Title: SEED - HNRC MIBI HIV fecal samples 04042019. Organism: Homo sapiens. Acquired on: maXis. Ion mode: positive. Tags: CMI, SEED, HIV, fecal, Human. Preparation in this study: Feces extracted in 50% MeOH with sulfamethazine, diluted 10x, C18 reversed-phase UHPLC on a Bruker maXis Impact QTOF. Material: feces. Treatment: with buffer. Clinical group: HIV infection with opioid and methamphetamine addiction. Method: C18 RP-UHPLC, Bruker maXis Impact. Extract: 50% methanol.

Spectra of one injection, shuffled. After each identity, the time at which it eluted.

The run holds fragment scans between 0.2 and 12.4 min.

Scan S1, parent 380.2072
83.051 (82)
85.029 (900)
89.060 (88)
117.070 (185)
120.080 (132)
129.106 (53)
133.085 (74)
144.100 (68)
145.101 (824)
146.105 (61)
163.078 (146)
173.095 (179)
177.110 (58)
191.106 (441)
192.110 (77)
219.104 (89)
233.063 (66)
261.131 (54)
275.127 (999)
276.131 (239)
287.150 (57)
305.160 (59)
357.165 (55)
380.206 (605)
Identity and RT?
Ion C20H30NO6+, likely [M+H]+ of C20H29NO6; structure open. Confidence 0.92. tR 213 s.
Structure candidates for C20H29NO6 [M+H]+, most likely first: 0.12 CC(Cc1ccc(C(C)C(=O)O)cc1)C(=O)OC(CC(=O)[O-])C[N+](C)(C)C (in silico) | 0.06 CC(Cc1ccc(C(C)C(=O)OC(CC(=O)[O-])C[N+](C)(C)C)cc1)C(=O)O (in silico) | 0.82 not listed
Peak formulas, by exact mass: 85.029 C4H5O2+ | 89.060 C4H9O2+ | 117.070 C9H9+ | 120.080 C8H10N+ | 133.085 C6H13O3+ | 145.101 C11H13+ | 173.095 C12H13O+ | 191.106 C12H15O2+ | 275.127 C16H19O4+ | 287.150 C14H23O6+ loss of C6H7N | 380.206 C20H30NO6+ (precursor)

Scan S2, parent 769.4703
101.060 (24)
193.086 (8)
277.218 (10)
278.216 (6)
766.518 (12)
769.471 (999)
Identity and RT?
Ion C39H70NaO13+, likely [M+Na]+ of C39H70O13; structure open. This ion alone may not settle the call. Confidence 0.92. tR 441 s.
Peak formulas, by exact mass: 101.060 C5H9O2+ | 193.086 C11H13O3+ | 769.471 C39H70NaO13+ (precursor)

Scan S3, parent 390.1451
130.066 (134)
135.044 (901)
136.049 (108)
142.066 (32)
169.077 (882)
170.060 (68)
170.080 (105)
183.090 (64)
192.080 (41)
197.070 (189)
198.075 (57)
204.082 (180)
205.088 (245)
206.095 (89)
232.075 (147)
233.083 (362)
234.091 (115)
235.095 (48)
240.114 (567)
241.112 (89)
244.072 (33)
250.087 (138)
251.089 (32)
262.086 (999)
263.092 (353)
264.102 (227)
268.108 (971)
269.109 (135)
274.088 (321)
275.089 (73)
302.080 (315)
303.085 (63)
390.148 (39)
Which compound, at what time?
[M+H]+ of Tadalafil (C22H19N3O4); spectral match. CN1CC(=O)N2C(Cc3c([nH]c4ccccc34)C2c2ccc3c(c2)OCO3)C1=O. tR 287 s.
Peak formulas, by exact mass: 130.066 C9H8N+ indolylmethyl (quinolinium) | 135.044 C8H7O2+ | 142.066 C10H8N+ | 169.077 C11H9N2+ | 170.060 C11H8NO+ | 197.070 C12H9N2O+ | 204.082 C15H10N+ | 232.075 C16H10NO+ | 233.083 C16H11NO+• | 234.091 C16H12NO+ | 240.114 C14H14N3O+ | 244.072 C12H10N3O3+ | 250.087 C16H12NO2+ | 262.086 C17H12NO2+ | 264.102 C17H14NO2+ | 268.108 C15H14N3O2+ from *C1c2[nH]c3ccccc3c2CC2C(=O)N(C)CC(=O)N21 | 390.148 C22H20N3O4+ (precursor)

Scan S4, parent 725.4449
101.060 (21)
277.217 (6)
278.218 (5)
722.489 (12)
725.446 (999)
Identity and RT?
Ion C37H66NaO12+, likely [M+Na]+ of C37H66O12; structure open. This ion alone may not settle the call. Confidence 0.92. tR 442 s.
Peak formulas, by exact mass: 101.060 C5H9O2+ | 277.217 C18H29O2+ | 725.446 C37H66NaO12+ (precursor)

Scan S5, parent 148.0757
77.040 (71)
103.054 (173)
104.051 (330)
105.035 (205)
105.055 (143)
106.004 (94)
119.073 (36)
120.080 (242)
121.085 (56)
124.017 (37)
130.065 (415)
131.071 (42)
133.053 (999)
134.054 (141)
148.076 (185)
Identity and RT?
Best ion formula, uncertain: C9H10NO+. Possibly formed in the source. Confidence 0.78. tR 203 s.
Peak formulas, by exact mass: 103.054 C8H7+ loss of CH3NO | 120.080 C8H10N+ loss of CO | 130.065 C9H8N+ loss of H2O | 133.053 C8H7NO+• | 148.076 C9H10NO+ (precursor)

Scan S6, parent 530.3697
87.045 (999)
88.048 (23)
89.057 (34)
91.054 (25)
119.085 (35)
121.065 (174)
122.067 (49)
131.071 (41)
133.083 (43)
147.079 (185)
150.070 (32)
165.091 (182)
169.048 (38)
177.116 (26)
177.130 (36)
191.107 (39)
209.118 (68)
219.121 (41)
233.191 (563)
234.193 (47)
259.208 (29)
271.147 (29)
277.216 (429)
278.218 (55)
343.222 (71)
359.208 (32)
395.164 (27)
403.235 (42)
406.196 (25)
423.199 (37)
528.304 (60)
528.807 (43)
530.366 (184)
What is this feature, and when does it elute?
Ion C28H52NO8+, likely [M+NH4]+ of C28H48O8; structure open. Confidence 0.90. tR 435 s.
Peak formulas, by exact mass: 87.045 C4H7O2+ | 121.065 C8H9O+ | 131.071 C6H11O3+ | 165.091 C10H13O2+ | 209.118 C12H17O3+ | 233.191 C16H25O+ | 277.216 C18H29O2+ | 530.366 C28H52NO8+ (precursor)

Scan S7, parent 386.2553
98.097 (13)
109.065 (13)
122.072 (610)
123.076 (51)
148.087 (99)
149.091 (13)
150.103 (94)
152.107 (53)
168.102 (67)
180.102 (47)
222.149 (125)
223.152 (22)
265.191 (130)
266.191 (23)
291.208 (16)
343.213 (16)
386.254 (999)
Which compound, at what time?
[M+H]+ of buspirone (C21H31N5O2); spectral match. N1(CCCCN2C(=O)CC3(CCCC3)CC2=O)CCN(c2ncccn2)CC1. tR 227 s.
Peak formulas, by exact mass: 98.097 C6H12N+ | 109.065 C7H9O+ | 122.072 C6H8N3+ | 148.087 C8H10N3+ | 150.103 C8H12N3+ | 152.107 C9H14NO+ | 168.102 C9H14NO2+ from *N1C(=O)CC2(CCCC2)CC1=O | 180.102 C10H14NO2+ from *CN1C(=O)CC2(CCCC2)CC1=O | 222.149 C13H20NO2+ from *CCCCN1C(=O)CC2(CCCC2)CC1=O | 265.191 C15H25N2O2+ | 291.208 C17H27N2O2+ loss of C4H5N3 | 343.213 C19H27N4O2+ loss of C2H5N | 386.254 C21H32N5O2+ (precursor)

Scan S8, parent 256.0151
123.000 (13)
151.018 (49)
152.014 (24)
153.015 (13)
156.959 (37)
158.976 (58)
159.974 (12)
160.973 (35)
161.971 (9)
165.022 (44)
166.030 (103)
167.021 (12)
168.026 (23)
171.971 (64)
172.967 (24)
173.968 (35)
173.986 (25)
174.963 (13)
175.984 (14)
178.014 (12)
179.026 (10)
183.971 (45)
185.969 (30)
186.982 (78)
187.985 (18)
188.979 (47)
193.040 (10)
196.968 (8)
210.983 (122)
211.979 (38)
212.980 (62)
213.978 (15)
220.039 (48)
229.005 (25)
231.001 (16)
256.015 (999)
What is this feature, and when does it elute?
Putatively lamotrigine (C9H7Cl2N5, [M+H]+): Nc1nnc(-c2cccc(Cl)c2Cl)c(N)n1. tR 177 s.
Peak formulas, by exact mass: 152.014 C7H5ClN2+• | 165.022 C8H6ClN2+ loss of CH2ClN3 | 166.030 C8H7ClN2+• | 171.971 C7H4Cl2N+ loss of C2H4N4 | 172.967 C6H3Cl2N2+ loss of C3H5N3 | 186.982 C7H5Cl2N2+ loss of C2H3N3 | 220.039 C9H7ClN5+ loss of HCl | 229.005 C8H7Cl2N4+ loss of HCN | 256.015 C9H8Cl2N5+ (precursor)
